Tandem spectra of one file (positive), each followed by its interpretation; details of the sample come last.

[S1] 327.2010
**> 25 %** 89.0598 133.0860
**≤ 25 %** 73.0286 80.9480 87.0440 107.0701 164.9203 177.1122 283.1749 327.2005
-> Ion formula C14H31O8+; adduct and structure open. Class: Organooxygen compounds. Confidence 1.00. Retention 64 s.
Fragment ions: m/z 87.0440 C4H7O2+; m/z 89.0598 C4H9O2+; m/z 283.1749 C12H27O7+ (C2H4O lost); m/z 327.2005 precursor

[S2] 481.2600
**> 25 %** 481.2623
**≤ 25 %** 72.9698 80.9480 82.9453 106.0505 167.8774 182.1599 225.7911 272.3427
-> Unassigned. Retention 65 s.

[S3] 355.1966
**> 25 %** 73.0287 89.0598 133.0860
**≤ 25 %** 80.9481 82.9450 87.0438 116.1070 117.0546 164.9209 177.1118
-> Ion C15H31O9+, likely [M+H]+ of C15H30O9; structure open. Class: Carboxylic acids and derivatives. Confidence 0.97. Retention 68 s.
Ranked candidates for C15H30O9 [M+H]+: 22% O=COCCOCCOCCOCCOCCOCCOCCO (in silico); 78% something else
Fragment ions: m/z 73.0287 C3H5O2+; m/z 89.0598 C4H9O2+

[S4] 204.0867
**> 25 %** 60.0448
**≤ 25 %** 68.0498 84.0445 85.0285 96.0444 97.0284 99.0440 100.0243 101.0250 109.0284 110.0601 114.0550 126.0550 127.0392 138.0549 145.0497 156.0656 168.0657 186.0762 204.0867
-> Ion formula C8H14NO5+; adduct and structure open. Confidence 1.00. Retention 71 s.
Fragment ions: m/z 60.0448 C2H6NO+ (C6H8O4 lost); m/z 85.0285 C4H5O2+ (C4H9NO3 lost); m/z 96.0444 C5H6NO+ (C3H8O4 lost); m/z 97.0284 C5H5O2+ (C3H9NO3 lost); m/z 109.0284 C6H5O2+ (C2H9NO3 lost); m/z 114.0550 C5H8NO2+ (C3H6O3 lost); m/z 126.0550 C6H8NO2+ (C2H6O3 lost); m/z 138.0549 C7H8NO2+ (CH6O3 lost); m/z 168.0657 C8H10NO3+ (2 H2O lost); m/z 204.0867 precursor

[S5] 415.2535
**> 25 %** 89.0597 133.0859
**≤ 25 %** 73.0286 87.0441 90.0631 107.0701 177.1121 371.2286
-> Level 3: C18H38O10 | [M+H]+ | Nonaethylene glycol or isomer | OCCOCCOCCOCCOCCOCCOCCOCCOCCO. Class: Organooxygen compounds. Retention 71 s.
Fragment ions: m/z 87.0441 C4H7O2+; m/z 89.0597 C4H9O2+; m/z 107.0701 C4H11O3+; m/z 371.2286 C16H35O9+ (C2H4O lost)

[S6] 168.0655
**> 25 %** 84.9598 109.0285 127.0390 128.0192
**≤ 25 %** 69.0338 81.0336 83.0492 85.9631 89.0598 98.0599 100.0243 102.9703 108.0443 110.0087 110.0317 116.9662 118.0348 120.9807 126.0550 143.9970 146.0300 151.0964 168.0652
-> Ion formula C8H10NO3+; adduct and structure open. Confidence 0.98. Retention 71 s.
Fragment ions: m/z 69.0338 C4H5O+ (C4H5NO2 lost); m/z 81.0336 C5H5O+ (C3H5NO2 lost); m/z 98.0599 C5H8NO+ (C3H2O2 lost); m/z 109.0285 C6H5O2+ (C2H5NO lost); m/z 126.0550 C6H8NO2+ (C2H2O lost); m/z 127.0390 C6H7O3+ (C2H3N lost); m/z 168.0652 precursor

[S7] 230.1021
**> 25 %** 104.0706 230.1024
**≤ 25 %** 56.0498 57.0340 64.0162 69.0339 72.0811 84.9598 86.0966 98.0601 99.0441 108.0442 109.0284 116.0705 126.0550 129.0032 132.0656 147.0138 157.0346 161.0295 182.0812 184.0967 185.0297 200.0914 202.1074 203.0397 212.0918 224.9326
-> Ion formula C10H16NO5+; adduct and structure open. Confidence 0.99. Retention 71 s.
Fragment ions: m/z 56.0498 C3H6N+ (C7H10O5 lost); m/z 57.0340 C3H5O+ (C7H11NO4 lost); m/z 69.0339 C4H5O+ (C6H11NO4 lost); m/z 72.0811 C4H10N+ (C6H6O5 lost); m/z 86.0966 C5H12N+ (C5H4O5 lost); m/z 98.0601 C5H8NO+ (C5H8O4 lost); m/z 99.0441 C5H7O2+ (C5H9NO3 lost); m/z 104.0706 C4H10NO2+ (C6H6O3 lost); m/z 108.0442 C6H6NO+ (C4H10O4 lost); m/z 109.0284 C6H5O2+ (C4H11NO3 lost); m/z 116.0705 C5H10NO2+ (C5H6O3 lost); m/z 126.0550 C6H8NO2+ (C4H8O3 lost); m/z 132.0656 C5H10NO3+ (C5H6O2 lost); m/z 182.0812 C9H12NO3+ (CH4O2 lost); m/z 184.0967 C9H14NO3+ (CH2O2 lost); m/z 200.0914 C9H14NO4+ (CH2O lost); m/z 202.1074 C9H16NO4+ (CO lost); m/z 212.0918 C10H14NO4+ (H2O lost); m/z 230.1024 precursor

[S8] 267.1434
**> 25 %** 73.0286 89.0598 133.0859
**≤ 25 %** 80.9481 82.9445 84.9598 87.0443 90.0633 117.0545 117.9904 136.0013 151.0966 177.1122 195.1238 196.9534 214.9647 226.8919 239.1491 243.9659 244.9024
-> Ion C11H23O7+, likely [M+H]+ of C11H22O7; structure open. Class: Carboxylic acids and derivatives. Confidence 0.97. Retention 72 s.
Ranked candidates for C11H22O7 [M+H]+: 22% O=COCCOCCOCCOCCOCCO (in silico); 78% something else
Fragment ions: m/z 73.0286 C3H5O2+ (C8H18O5 lost); m/z 89.0598 C4H9O2+ (C7H14O5 lost); m/z 117.0545 C5H9O3+ (C6H14O4 lost); m/z 151.0966 C6H15O4+ (C5H8O3 lost); m/z 239.1491 C10H23O6+ (CO lost)

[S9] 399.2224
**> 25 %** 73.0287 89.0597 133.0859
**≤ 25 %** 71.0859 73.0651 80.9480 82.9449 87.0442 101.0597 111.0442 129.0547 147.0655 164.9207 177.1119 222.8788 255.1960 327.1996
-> Ion C17H35O10+, likely [M+H]+ of C17H34O10; structure open. Confidence 0.92. Retention 74 s.
Ranked candidates for C17H34O10 [M+H]+: 17% O=COCCOCCOCCOCCOCCOCCOCCOCCO (in silico); 15% O=C(O)CCOCCOCCOCCOCCOCCOCCOCCO; 68% something else
Fragment ions: m/z 73.0287 C3H5O2+; m/z 89.0597 C4H9O2+

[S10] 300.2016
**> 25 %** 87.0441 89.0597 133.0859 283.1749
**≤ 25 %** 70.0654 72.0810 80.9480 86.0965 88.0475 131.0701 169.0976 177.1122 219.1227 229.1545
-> C12H26O7, seen as [M+NH4]+; assigned to Hexaethylene glycol, OCCOCCOCCOCCOCCOCCO. Class: Organooxygen compounds. Confidence 0.90. Retention 75 s.
Ranked candidates for C12H26O7 [M+NH4]+: 90% Hexaethylene glycol, OCCOCCOCCOCCOCCOCCO; 10% something else
Fragment ions: m/z 87.0441 C4H7O2+; m/z 89.0597 C4H9O2+ (*CCOCCO); m/z 131.0701 C6H11O3+ (C6H19NO4 lost); m/z 219.1227 C10H19O5+ (C2H11NO2 lost); m/z 283.1749 C12H27O7+ (NH3 lost)

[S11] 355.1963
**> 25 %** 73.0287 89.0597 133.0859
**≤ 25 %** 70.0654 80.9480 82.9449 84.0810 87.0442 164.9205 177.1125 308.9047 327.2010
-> Ion C15H31O9+, likely [M+H]+ of C15H30O9; structure open. Class: Carboxylic acids and derivatives. Confidence 0.97. Retention 79 s.
Ranked candidates for C15H30O9 [M+H]+: 22% O=COCCOCCOCCOCCOCCOCCOCCO (in silico); 78% something else
Fragment ions: m/z 73.0287 C3H5O2+; m/z 89.0597 C4H9O2+; m/z 327.2010 C14H31O8+ (CO lost)

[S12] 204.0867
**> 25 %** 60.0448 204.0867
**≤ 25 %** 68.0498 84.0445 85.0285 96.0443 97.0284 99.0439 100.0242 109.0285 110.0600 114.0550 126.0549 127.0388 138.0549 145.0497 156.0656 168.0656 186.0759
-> Ion formula C8H14NO5+; adduct and structure open. Class: Organooxygen compounds. Confidence 1.00. Retention 81 s.
Fragment ions: m/z 60.0448 C2H6NO+ (C6H8O4 lost); m/z 68.0498 C4H6N+ (C4H8O5 lost); m/z 85.0285 C4H5O2+ (C4H9NO3 lost); m/z 96.0443 C5H6NO+ (C3H8O4 lost); m/z 97.0284 C5H5O2+ (C3H9NO3 lost); m/z 109.0285 C6H5O2+ (C2H9NO3 lost); m/z 114.0550 C5H8NO2+ (C3H6O3 lost); m/z 126.0549 C6H8NO2+ (C2H6O3 lost); m/z 138.0549 C7H8NO2+ (CH6O3 lost); m/z 168.0656 C8H10NO3+ (2 H2O lost); m/z 204.0867 precursor

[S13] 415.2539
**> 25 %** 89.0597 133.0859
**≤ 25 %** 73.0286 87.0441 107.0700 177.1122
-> Tentative: Nonaethylene glycol (C18H38O10, [M+H]+), OCCOCCOCCOCCOCCOCCOCCOCCOCCO, or a close isomer. (Organooxygen compounds). Retention 81 s.
Fragment ions: m/z 87.0441 C4H7O2+; m/z 89.0597 C4H9O2+; m/z 107.0700 C4H11O3+

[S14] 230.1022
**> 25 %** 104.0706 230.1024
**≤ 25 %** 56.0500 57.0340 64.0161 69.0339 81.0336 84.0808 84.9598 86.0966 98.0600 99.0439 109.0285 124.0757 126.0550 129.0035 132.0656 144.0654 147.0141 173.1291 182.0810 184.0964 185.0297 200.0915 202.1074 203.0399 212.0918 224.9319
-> Ion formula C10H16NO5+; adduct and structure open. Confidence 0.99. Retention 83 s.
Fragment ions: m/z 56.0500 C3H6N+ (C7H10O5 lost); m/z 57.0340 C3H5O+ (C7H11NO4 lost); m/z 69.0339 C4H5O+ (C6H11NO4 lost); m/z 81.0336 C5H5O+ (C5H11NO4 lost); m/z 84.0808 C5H10N+ (C5H6O5 lost); m/z 86.0966 C5H12N+ (C5H4O5 lost); m/z 98.0600 C5H8NO+ (C5H8O4 lost); m/z 99.0439 C5H7O2+ (C5H9NO3 lost); m/z 104.0706 C4H10NO2+ (C6H6O3 lost); m/z 109.0285 C6H5O2+ (C4H11NO3 lost); m/z 124.0757 C7H10NO+ (C3H6O4 lost); m/z 126.0550 C6H8NO2+ (C4H8O3 lost); m/z 132.0656 C5H10NO3+ (C5H6O2 lost); m/z 144.0654 C6H10NO3+ (C4H6O2 lost); m/z 182.0810 C9H12NO3+ (CH4O2 lost); m/z 184.0964 C9H14NO3+ (CH2O2 lost); m/z 200.0915 C9H14NO4+ (CH2O lost); m/z 202.1074 C9H16NO4+ (CO lost); m/z 212.0918 C10H14NO4+ (H2O lost); m/z 230.1024 precursor

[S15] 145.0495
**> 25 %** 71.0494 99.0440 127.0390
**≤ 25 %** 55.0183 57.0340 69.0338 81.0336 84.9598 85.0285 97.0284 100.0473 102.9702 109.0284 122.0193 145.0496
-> Level 3: related to the [M+H-H2O]+ ion of Monomethyl glutaric acid, COC(=O)CCCC(=O)O, with +O (+15.9949 Da). (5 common, 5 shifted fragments) Ion formula C6H9O4+. Probably an extra oxygen (hydroxylated or oxidized form); the site is not known. Treat the relationship as a lead only. Retention 85 s.
Fragment ions: m/z 55.0183 C3H3O+ (C3H6O3 lost); m/z 57.0340 C3H5O+ (C3H4O3 lost); m/z 69.0338 C4H5O+ (C2H4O3 lost); m/z 71.0494 C4H7O+ (C2H2O3 lost); m/z 81.0336 C5H5O+ (CH2O2 + H2O lost); m/z 85.0285 C4H5O2+ (C2H4O2 lost); m/z 97.0284 C5H5O2+ (CH4O2 lost); m/z 99.0440 C5H7O2+ (CH2O2 lost); m/z 127.0390 C6H7O3+ (H2O lost); m/z 145.0496 precursor

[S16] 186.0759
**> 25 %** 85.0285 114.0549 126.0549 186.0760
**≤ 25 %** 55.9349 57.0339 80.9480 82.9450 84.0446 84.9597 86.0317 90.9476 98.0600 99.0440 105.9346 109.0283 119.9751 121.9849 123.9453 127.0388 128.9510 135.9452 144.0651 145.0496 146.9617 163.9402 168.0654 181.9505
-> Ion formula C8H12NO4+; adduct and structure open. Confidence 0.99. Retention 85 s.
Fragment ions: m/z 57.0339 C3H5O+ (C5H7NO3 lost); m/z 84.0446 C4H6NO+ (C4H6O3 lost); m/z 85.0285 C4H5O2+ (C4H7NO2 lost); m/z 109.0283 C6H5O2+ (C2H7NO2 lost); m/z 114.0549 C5H8NO2+ (C3H4O2 lost); m/z 126.0549 C6H8NO2+ (C2H4O2 lost); m/z 127.0388 C6H7O3+ (C2H5NO lost); m/z 186.0760 precursor

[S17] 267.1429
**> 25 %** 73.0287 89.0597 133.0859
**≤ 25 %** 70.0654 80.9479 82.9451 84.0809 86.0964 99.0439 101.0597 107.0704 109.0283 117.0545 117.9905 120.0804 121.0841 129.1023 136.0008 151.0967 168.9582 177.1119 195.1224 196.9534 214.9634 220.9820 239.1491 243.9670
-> Ion C11H23O7+, likely [M+H]+ of C11H22O7; structure open. Class: Carboxylic acids and derivatives. Confidence 0.95. Retention 85 s.
Ranked candidates for C11H22O7 [M+H]+: 22% O=COCCOCCOCCOCCOCCO (in silico); 78% something else
Fragment ions: m/z 73.0287 C3H5O2+ (C8H18O5 lost); m/z 89.0597 C4H9O2+ (C7H14O5 lost); m/z 101.0597 C5H9O2+ (C6H14O5 lost); m/z 195.1224 C8H19O5+ (C3H4O2 lost); m/z 239.1491 C10H23O6+ (CO lost)

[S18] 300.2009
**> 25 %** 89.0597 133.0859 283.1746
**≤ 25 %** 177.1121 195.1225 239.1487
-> C12H26O7, seen as [M+NH4]+; assigned to Hexaethylene glycol, OCCOCCOCCOCCOCCOCCO. Class: Organooxygen compounds. Confidence 0.95. Retention 86 s.
Ranked candidates for C12H26O7 [M+NH4]+: 95% Hexaethylene glycol, OCCOCCOCCOCCOCCOCCO; 5% something else
Fragment ions: m/z 89.0597 C4H9O2+ (*CCOCCO); m/z 283.1746 C12H27O7+ (NH3 lost)

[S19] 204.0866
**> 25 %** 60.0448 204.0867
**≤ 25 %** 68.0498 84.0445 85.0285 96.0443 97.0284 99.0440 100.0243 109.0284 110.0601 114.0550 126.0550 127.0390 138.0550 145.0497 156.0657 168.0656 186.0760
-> Level 3: related to the [M+H-H2O]+ ion of Glucosamine, NC1C(O)OC(CO)C(O)C1O, with +C2H2O (+42.0106 Da). (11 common, 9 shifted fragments) Ion formula C8H14NO5+. The link is tentative. Retention 92 s.
Fragment ions: m/z 60.0448 C2H6NO+ (C6H8O4 lost); m/z 68.0498 C4H6N+ (C4H8O5 lost); m/z 84.0445 C4H6NO+ (C4H8O4 lost); m/z 85.0285 C4H5O2+ (C4H9NO3 lost); m/z 96.0443 C5H6NO+ (C3H8O4 lost); m/z 97.0284 C5H5O2+ (C3H9NO3 lost); m/z 99.0440 C5H7O2+ (C3H7NO3 lost); m/z 109.0284 C6H5O2+ (C2H9NO3 lost); m/z 110.0601 C6H8NO+ (C2H6O4 lost); m/z 114.0550 C5H8NO2+ (C3H6O3 lost); m/z 126.0550 C6H8NO2+ (C2H6O3 lost); m/z 127.0390 C6H7O3+ (C2H7NO2 lost); m/z 138.0550 C7H8NO2+ (CH6O3 lost); m/z 145.0497 C6H9O4+ (C2H5NO lost); m/z 156.0657 C7H10NO3+ (CH4O2 lost); m/z 168.0656 C8H10NO3+ (2 H2O lost); m/z 186.0760 C8H12NO4+ (H2O lost); m/z 204.0867 precursor

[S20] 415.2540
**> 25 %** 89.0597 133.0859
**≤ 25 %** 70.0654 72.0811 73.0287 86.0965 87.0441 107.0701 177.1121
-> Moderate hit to Nonaethylene glycol, OCCOCCOCCOCCOCCOCCOCCOCCOCCO; C18H38O10 as [M+H]+. The formula is firmer than the structure. Class: Organooxygen compounds. Retention 92 s.
Fragment ions: m/z 87.0441 C4H7O2+; m/z 89.0597 C4H9O2+; m/z 107.0701 C4H11O3+

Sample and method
Source given for the study: environmental samples
Acquired on: Q Exactive
Preparation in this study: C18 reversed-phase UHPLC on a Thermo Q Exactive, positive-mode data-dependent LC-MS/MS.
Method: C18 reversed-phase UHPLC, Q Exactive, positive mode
Project: EMP 500 Metabolomics
Keywords: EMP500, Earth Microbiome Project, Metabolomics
